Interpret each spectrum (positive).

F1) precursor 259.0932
106.0650 13 C7H8N+
132.0447 39 C8H6NO+
146.0230 26
148.0391 38 C8H6NO2+
150.0546 15 C8H8NO2+
152.0338 13 C7H6NO3+
158.0242 14
160.0395 68 C9H6NO2+
164.0338 52 C8H6NO3+
178.0493 81 C9H8NO3+
188.0338 51 C10H6NO3+
206.0442 100 C10H8NO4+
222.0383 14
224.0541 16 C10H10NO5+
Call: Ion formula C10H15N2O6+; adduct and structure open. Retention time: 2.0 min.

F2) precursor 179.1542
94.0645 10 C6H8N+
106.0642 12 C7H8N+
108.0764 11
122.0838 11 C7H10N2+•
123.0914 100 C7H11N2+
124.0943 20
135.0903 25
138.0565 10
145.0737 21
146.0836 26
147.0894 16
149.1036 10
161.1050 12
177.1045 10
Call: C11H19N2+; most likely C11H18N2 as [M+H]+. No structure assigned. Retention time: 2.5 min.
Ranked candidates for C11H18N2 [M+H]+: 0.13 Cc1cnc(C)c(CCC(C)C)n1; 0.06 2,5-Dimethyl-3-(2-methylbutyl)pyrazine, CCC(C)Cc1nc(C)cnc1C; 0.04 CC(C)Cc1cnc(C(C)C)cn1; 0.77 something else

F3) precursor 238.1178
97.0782 37
107.0602 61 C6H7N2+
109.0757 52 C6H9N2+
112.0865 36 C5H10N3+
124.0864 100 C6H10N3+
127.0387 48 C6H7O3+
147.0881 35
149.1065 32 C9H13N2+
150.0663 43 C7H8N3O+
150.1080 34
162.0786 75 C9H10N2O+•
175.0879 60
189.1069 32
220.1064 75 C11H14N3O2+
Call: Tentative composition C11H16N3O3+. Retention time: 3.2 min.

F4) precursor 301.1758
123.0918 18 C7H11N2+
137.1065 30 C8H13N2+
151.1227 8 C9H15N2+
167.1176 11 C9H15N2O+
179.1182 16 C10H15N2O+
197.1288 18 C10H17N2O2+
209.1275 13 C11H17N2O2+
215.1385 10 C10H19N2O3+
223.1435 39 C12H19N2O2+
224.1479 5
253.1536 10 C13H21N2O3+
265.1526 9 C14H21N2O3+
283.1650 22 C14H23N2O4+
301.1763 100 C14H25N2O5+ (precursor)
Call: Level 4: C14H24N2O5 | [M+H]+. Retention time: 2.0 min.

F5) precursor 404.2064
91.0549 7 C7H7+
93.0700 30 C7H9+
99.0446 5 C5H7O2+
103.0546 5 C8H7+
105.0703 100 C8H9+
106.0746 13
111.0435 6 C6H7O2+
119.0493 20 C8H7O+
121.0644 93 C8H9O+
122.0673 9
129.0555 9 C6H9O3+
131.0867 7 C10H11+
147.0667 9
267.1224 5 C14H19O5+
Call: C22H30NO6+; most likely C22H26O6 as [M+NH4]+. No structure assigned. Retention time: 7.4 min.
Ranked candidates for C22H26O6 [M+NH4]+: 0.47 Cc1ccc(C2OC3COC(c4ccc(C)cc4)OC3C(C(O)CO)O2)cc1; 0.09 Cc1ccc(C2OCC(C(O)C(O)C3COC(c4ccc(C)cc4)O3)O2)cc1; 0.04 Cc1ccccc1C1OC2COC(c3ccccc3C)OC2C(C(O)CO)O1; 0.03 Cc1ccc(C2OCC(C3OC(c4ccc(C)cc4)OC3C(O)CO)O2)cc1; 0.37 something else

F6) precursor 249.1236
133.0753 17 C8H9N2+
145.0765 30 C9H9N2+
146.0601 9 C9H8NO+
146.0837 19 C9H10N2+•
147.0917 9
159.0897 6
161.0733 6
162.0795 9
163.0864 100 C9H11N2O+
164.0879 13
175.0870 6 C10H11N2O+
189.0993 7
203.1166 9 C12H15N2O+
249.1239 64 C13H17N2O3+ (precursor)
Call: C13H17N2O3+; most likely C13H16N2O3 as [M+H]+. No structure assigned. Retention time: 2.6 min.

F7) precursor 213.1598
94.0663 15
109.0760 45 C6H9N2+
121.0755 16
122.0842 33 C7H10N2+•
137.1073 42 C8H13N2+
138.1149 77
147.0916 45
148.0986 23 C9H12N2+•
151.1221 15 C9H15N2+
165.1019 64 C9H13N2O+
166.1082 36
177.1392 33 C11H17N2+
195.1490 100 C11H19N2O+
213.1579 27 C11H21N2O2+ (precursor)
Call: Ion formula C11H21N2O2+; adduct and structure open. Retention time: 2.4 min.

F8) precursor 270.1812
133.0748 19 C8H9N2+
135.0920 16
147.0916 31
161.1081 15 C10H13N2+
162.1139 25 C10H14N2+•
163.0871 14
163.1219 24 C10H15N2+
175.0845 16
175.1232 24 C11H15N2+
217.1321 20 C13H17N2O+
235.1433 24 C13H19N2O2+
253.1177 14
253.1542 100 C13H21N2O3+
254.1566 14
Call: Tentative composition C13H24N3O3+. Retention time: 2.0 min.

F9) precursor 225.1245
107.0604 4 C6H7N2+
132.0690 3
144.0802 4 C10H10N+
146.0845 4
147.0913 5
161.1084 100 C10H13N2+
162.1119 12
207.1140 24 C11H15N2O2+
208.1178 3
Call: C11H17N2O3+; most likely C11H16N2O3 as [M+H]+. No structure assigned. Retention time: 3.6 min.

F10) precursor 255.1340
84.0809 13 C5H10N+
108.0439 24 C6H6NO+
120.0802 15 C8H10N+
127.0398 30 C6H7O3+
132.0795 15 C9H10N+
133.0878 17 C9H11N+•
146.0963 15 C10H12N+
148.1119 100 C10H14N+
149.1140 12
158.0965 17 C11H12N+
163.1232 13 C10H15N2+
175.1224 26 C11H15N2+
192.1010 43 C11H14NO2+
237.1229 31 C12H17N2O3+
Call: C12H19N2O4+; most likely C12H18N2O4 as [M+H]+. No structure assigned. Retention time: 3.3 min.

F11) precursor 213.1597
95.0606 48 C5H7N2+
122.0839 51 C7H10N2+•
133.0762 37 C8H9N2+
134.0824 25
137.1075 32 C8H13N2+
138.1153 77
139.1195 24
151.1214 46
152.0952 20 C8H12N2O+•
165.1387 20 C10H17N2+
177.1377 41 C11H17N2+
195.1486 100 C11H19N2O+
196.1518 18
213.1578 42 C11H21N2O2+ (precursor)
Call: C11H21N2O2+; most likely C11H20N2O2 as [M+H]+. No structure assigned. Retention time: 3.1 min.

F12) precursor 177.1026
104.0499 6 C7H6N+
131.0599 11 C8H7N2+
133.0744 6
144.0813 8
145.0767 33 C9H9N2+
146.0834 100 C9H10N2+•
147.0592 7
147.0890 21
148.0913 7
149.1053 6
159.0910 32 C10H11N2+
160.0936 6
161.1074 8
177.1030 27 C10H13N2O+ (precursor)
Call: C10H13N2O+; most likely C10H12N2O as [M+H]+. No structure assigned. Retention time: 2.3 min.

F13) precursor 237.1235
118.0641 19 C8H8N+
145.0760 69 C9H9N2+
146.0835 41 C9H10N2+•
147.0896 17
157.0743 10
159.0917 100 C10H11N2+
170.0835 13 C11H10N2+•
171.0908 16 C11H11N2+
173.1070 35 C11H13N2+
175.0872 11 C10H11N2O+
189.1039 11
201.1017 23 C12H13N2O+
219.1133 24 C12H15N2O2+
237.1221 21 C12H17N2O3+ (precursor)
Call: Ion formula C12H17N2O3+; adduct and structure open. Retention time: 2.1 min.

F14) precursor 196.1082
91.0555 8
108.0809 12 C7H10N+
110.0675 7
123.0779 18 C6H9N3+•
133.0758 41 C8H9N2+
134.0833 11 C8H10N2+•
135.0921 21
150.1020 60 C8H12N3+
151.1098 37 C8H13N3+•
152.1191 17 C8H14N3+
154.0630 10
162.0555 9
179.0791 10
196.1076 100 C9H14N3O2+ (precursor)
Call: Ion formula C9H14N3O2+; adduct and structure open. Retention time: 2.2 min.

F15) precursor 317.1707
105.0690 38 C8H9+
135.0907 81
149.1076 99 C9H13N2+
161.1078 45 C10H13N2+
191.1175 59 C11H15N2O+
203.1179 81 C12H15N2O+
209.1285 73 C11H17N2O2+
221.1283 50 C12H17N2O2+
239.1378 89 C12H19N2O3+
245.1296 43 C14H17N2O2+
263.1391 48 C14H19N2O3+
281.1500 46 C14H21N2O4+
299.1590 77 C14H23N2O5+
317.1698 100 C14H25N2O6+ (precursor)
Call: C14H25N2O6+; most likely C14H24N2O6 as [M+H]+. No structure assigned. Likely class: Diazines. Retention time: 3.2 min.
Ranked candidates for C14H24N2O6 [M+H]+: 0.15 CC(c1cnc(C(C)C(O)C(O)CO)cn1)C(O)C(O)CO; 0.85 something else

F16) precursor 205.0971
115.0544 38 C9H7+
117.0585 28 C8H7N+•
118.0649 100 C8H8N+
119.0674 10
130.0650 20 C9H8N+ indolylmethyl (quinolinium)
132.0808 35 C9H10N+
142.0641 28 C10H8N+
143.0724 63 C10H9N+•
144.0798 44 C10H10N+
146.0601 74 C9H8NO+
147.0637 12
159.0911 22 C10H11N2+ tryptophan immonium
170.0595 19 C11H8NO+
188.0709 15 C11H10NO2+
Call: [M+H]+ of Tryptophan (C11H12N2O2); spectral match. NC(Cc1c[nH]c2ccccc12)C(=O)O. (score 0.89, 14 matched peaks). Retention time: 3.0 min.

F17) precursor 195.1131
93.0580 31 C6H7N+•
94.0654 30 C6H8N+
107.0610 14 C6H7N2+
108.0686 67 C6H8N2+•
109.0760 67 C6H9N2+
121.0761 76 C7H9N2+
122.0830 23 C7H10N2+•
125.0474 34 C6H7NO2+•
135.0914 19
149.1069 27 C9H13N2+
159.0912 20 C10H11N2+
177.1018 86 C10H13N2O+
178.1054 15
195.1128 100 C10H15N2O2+ (precursor)
Call: Ion formula C10H15N2O2+; adduct and structure open. Retention time: 3.2 min.

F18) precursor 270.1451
135.0920 87
136.0955 15
147.0915 10
161.1077 16 C10H13N2+
163.0864 100 C9H11N2O+
164.0898 11
175.0853 27 C10H11N2O+
189.1019 19 C11H13N2O+
205.0964 14 C11H13N2O2+
217.0976 20 C12H13N2O2+
225.1222 11 C11H17N2O3+
235.1080 15 C12H15N2O3+
253.1180 28 C12H17N2O4+
270.1452 15 C12H20N3O4+ (precursor)
Call: C12H20N3O4+; most likely C12H19N3O4 as [M+H]+. No structure assigned. Retention time: 2.7 min.

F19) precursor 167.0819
93.0446 14 C5H5N2+
95.0628 7
104.0520 7
106.0546 16
107.0606 89 C6H7N2+
108.0678 36 C6H8N2+•
109.0751 21 C6H9N2+
119.0603 100 C7H7N2+
120.0657 8
121.0760 30 C7H9N2+
131.0605 9 C8H7N2+
133.0754 14
135.0564 8 C7H7N2O+
151.0887 7
Call: Ion formula C8H11N2O2+; adduct and structure open. Retention time: 2.1 min.

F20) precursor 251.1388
120.0809 11 C8H10N+
122.0961 6 C8H12N+
132.0774 5
145.0750 8 C9H9N2+
146.0816 6 C6H12NO3+
147.0910 6
148.0752 6 C9H10NO+
159.0925 5 C10H11N2+
160.0992 87 C10H12N2+•
161.1043 25
166.0855 12 C9H12NO2+
173.1066 11 C11H13N2+
189.1026 8 C11H13N2O+
251.1385 100 C13H19N2O3+ (precursor)
Call: Ion formula C13H19N2O3+; adduct and structure open. Retention time: 2.7 min.

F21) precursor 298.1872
148.0991 11 C9H12N2+•
149.1075 100 C9H13N2+
150.1094 11
161.1073 24 C10H13N2+
175.1234 22 C11H15N2+
177.1028 10 C10H13N2O+
191.1208 21
203.1170 55 C12H15N2O+
208.1558 23 C10H18N5+
221.1279 45 C12H17N2O2+
239.1389 99 C12H19N2O3+
240.1399 19
246.1225 18
298.1875 27 C13H24N5O3+ (precursor)
Call: Tentative composition C13H24N5O3+. Retention time: 2.8 min.

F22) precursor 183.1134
94.0679 7
96.0701 7
107.0629 9
108.0689 34 C6H8N2+•
109.0763 11 C6H9N2+
121.0755 34 C7H9N2+
122.0834 55 C7H10N2+•
123.0921 100 C7H11N2+
124.0950 12
132.0665 9
135.0914 33
136.0986 14 C8H12N2+•
147.0914 11
165.1026 13 C9H13N2O+
Call: Ion formula C9H15N2O2+; adduct and structure open. Retention time: 3.4 min.

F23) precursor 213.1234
107.0603 11 C6H7N2+
121.0763 27 C7H9N2+
122.0837 41 C7H10N2+•
123.0912 100 C7H11N2+
124.0935 13
135.0916 62
136.0965 16
147.0913 49
149.1069 45 C9H13N2+
151.0865 11 C8H11N2O+
159.0920 12 C10H11N2+
177.1013 29 C10H13N2O+
195.1102 12
213.1238 13 C10H17N2O3+ (precursor)
Call: C10H17N2O3+; most likely C10H16N2O3 as [M+H]+. No structure assigned. Retention time: 3.3 min.
Ranked candidates for C10H16N2O3 [M+H]+: 0.13 4-(5,6-dimethylpyrazin-2-yl)butane-1,2,3-triol, Cc1ncc(CC(O)C(O)CO)nc1C; 0.06 Cc1cnc(C)c(CC(O)C(O)CO)n1 (in silico); 0.03 Cc1cnc(CC(O)C(O)CO)c(C)n1 (in silico); 0.78 something else

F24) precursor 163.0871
95.0637 15
107.0685 16
117.0592 12
119.0600 21 C7H7N2+
121.0773 11
133.0755 12 C8H9N2+
134.0612 11
134.0836 13 C8H10N2+•
135.0933 13
146.0558 10
147.0540 42 C8H7N2O+
148.0626 100 C8H8N2O+•
161.0700 11
163.0866 98 C9H11N2O+ (precursor)
Call: Ion formula C9H11N2O+; adduct and structure open. Possibly formed in the source. Retention time: 3.3 min.

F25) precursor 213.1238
121.0756 28 C7H9N2+
122.0834 60 C7H10N2+•
123.0915 100 C7H11N2+
124.0963 11
135.0914 63
136.0969 10
147.0912 45
148.0970 9
149.1078 57 C9H13N2+
151.0870 11 C8H11N2O+
159.0912 9 C10H11N2+
177.1018 36 C10H13N2O+
195.1129 9 C10H15N2O2+
213.1235 14 C10H17N2O3+ (precursor)
Call: C10H17N2O3+; most likely C10H16N2O3 as [M+H]+. No structure assigned. Retention time: 3.2 min.
Ranked candidates for C10H16N2O3 [M+H]+: 0.13 4-(5,6-dimethylpyrazin-2-yl)butane-1,2,3-triol, Cc1ncc(CC(O)C(O)CO)nc1C; 0.06 Cc1cnc(C)c(CC(O)C(O)CO)n1 (in silico); 0.03 Cc1cnc(CC(O)C(O)CO)c(C)n1 (in silico); 0.78 something else

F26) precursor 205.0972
91.0552 16 C7H7+
115.0543 29 C9H7+
117.0587 20
118.0651 100 C8H8N+
119.0686 10
130.0649 18 C9H8N+ indolylmethyl (quinolinium)
132.0804 31 C9H10N+
142.0646 26 C10H8N+
143.0728 42 C10H9N+•
144.0797 36 C10H10N+
146.0597 47 C9H8NO+
147.0634 8
159.0914 13 C10H11N2+ tryptophan immonium
170.0593 13 C11H8NO+
Call: [M+H]+ of Tryptophan (C11H12N2O2); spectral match. [nH]1cc(CC(N)C(=O)O)c2ccccc12. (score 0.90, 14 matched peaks). Retention time: 3.1 min.

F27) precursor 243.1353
96.0696 11
108.0799 11 C7H10N+
109.0769 10 C6H9N2+
124.0999 11
125.1073 16 C7H13N2+
136.0996 33 C8H12N2+•
137.0713 94 C7H9N2O+
137.1070 12 C8H13N2+
149.1065 12 C9H13N2+
152.0948 100 C8H12N2O+•
153.1016 35 C8H13N2O+
165.1028 44 C9H13N2O+
207.1137 13 C11H15N2O2+
243.1344 30 C11H19N2O4+ (precursor)
Call: C11H19N2O4+; most likely C11H18N2O4 as [M+H]+. No structure assigned. Retention time: 3.6 min.

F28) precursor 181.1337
92.0499 12 C6H6N+
94.0660 13 C6H8N+
104.0487 11 C7H6N+
109.0762 10 C6H9N2+
121.0759 9 C7H9N2+
123.0908 11 C7H11N2+
124.0990 16
130.0648 7
133.0762 17 C8H9N2+
137.1066 8 C8H13N2+
147.0916 100
148.0971 30
163.1226 24 C10H15N2+
165.1019 8 C9H13N2O+
Call: C10H17N2O+; most likely C10H16N2O as [M+H]+. No structure assigned. Retention time: 2.4 min.

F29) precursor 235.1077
114.0557 52 C5H8NO2+
121.0788 27
131.0598 70 C8H7N2+
133.0756 47 C8H9N2+
135.0900 28
151.0869 27 C8H11N2O+
162.0786 69 C9H10N2O+•
163.0859 51 C9H11N2O+
163.1208 28
178.0865 31 C10H12NO2+
179.0801 100 C9H11N2O2+
189.1002 27
217.0980 87 C12H13N2O2+
219.1127 32
Call: Ion formula C12H15N2O3+; adduct and structure open. Retention time: 3.4 min.

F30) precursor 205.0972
91.0547 13 C7H7+
115.0541 26 C9H7+
117.0576 18 C8H7N+•
118.0651 100 C8H8N+
119.0678 15
130.0646 21 C9H8N+ indolylmethyl (quinolinium)
132.0807 29 C9H10N+
142.0648 23 C10H8N+
143.0723 49 C10H9N+•
144.0797 33 C10H10N+
146.0596 52 C9H8NO+
159.0916 10 C10H11N2+ tryptophan immonium
170.0596 17 C11H8NO+
188.0704 7
Call: [M+H]+, C11H12N2O2, NC(Cc1c[nH]c2ccccc12)C(=O)O, Tryptophan [level 2]. Retention time: 3.1 min.

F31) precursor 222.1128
103.0557 19
118.0645 67 C8H8N+
119.0734 100 C8H9N+•
120.0779 14
130.0652 18 C9H8N+
132.0779 17
133.0759 15
143.0721 27 C10H9N+•
149.1051 22
158.0961 79 C11H12N+
162.0818 16
175.1228 83
176.1075 61 C11H14NO+
220.1439 38
Call: C12H16NO3+; most likely C12H15NO3 as [M+H]+. No structure assigned. Retention time: 2.1 min.
Ranked candidates for C12H15NO3 [M+H]+: 0.29 2-(2-oxopropylamino)-3-phenylpropanoic acid, CC(=O)CNC(Cc1ccccc1)C(=O)O; 0.71 something else

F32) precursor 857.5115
190.9073 7
203.0547 9 C8H11O6+
246.8357 6
265.0128 10
283.0193 100
284.0244 10
284.9594 6
415.2211 7
575.5066 9 C37H67O4+
576.5029 19
577.5056 8
615.5025 6
673.6484 6
857.5084 20 C43H79NaO13P+ (precursor)
Call: C43H79NaO13P+; most likely C43H79O13P as [M+Na]+. No structure assigned. Retention time: 12.5 min.

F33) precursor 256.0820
84.0447 15 C4H6NO+
99.0449 24 C5H7O2+
114.0556 8 C5H8NO2+
122.0590 8 C7H8NO+
127.0387 100 C6H7O3+
130.0494 34 C5H8NO3+
133.0747 11
134.0599 8 C8H8NO+
135.0912 15
150.0536 9 C8H8NO2+
151.0856 18
195.1125 10
237.1217 11
254.1150 10
Call: Ion formula C11H14NO6+; adduct and structure open. Retention time: 2.1 min.

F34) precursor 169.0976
93.0452 18 C5H5N2+
94.0531 16 C5H6N2+•
95.0602 67 C5H7N2+
106.0644 11 C7H8N+
107.0605 53 C6H7N2+
108.0684 15 C6H8N2+•
109.0743 11
116.0507 12
118.0523 100 C7H6N2+•
119.0605 15 C7H7N2+
131.0605 41
132.0667 34
133.0761 43 C8H9N2+
137.0729 15
Call: C8H13N2O2+; most likely C8H12N2O2 as [M+H]+. No structure assigned. Likely class: Diazines. Retention time: 2.0 min.

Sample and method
Sample origin: Solanum tuberosum
Acquired on: maXis Impact
Strain: Russet Burbank
Material: potato tuber
Treatment: Chips
Method: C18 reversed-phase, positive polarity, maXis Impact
Flesh color: White
Title: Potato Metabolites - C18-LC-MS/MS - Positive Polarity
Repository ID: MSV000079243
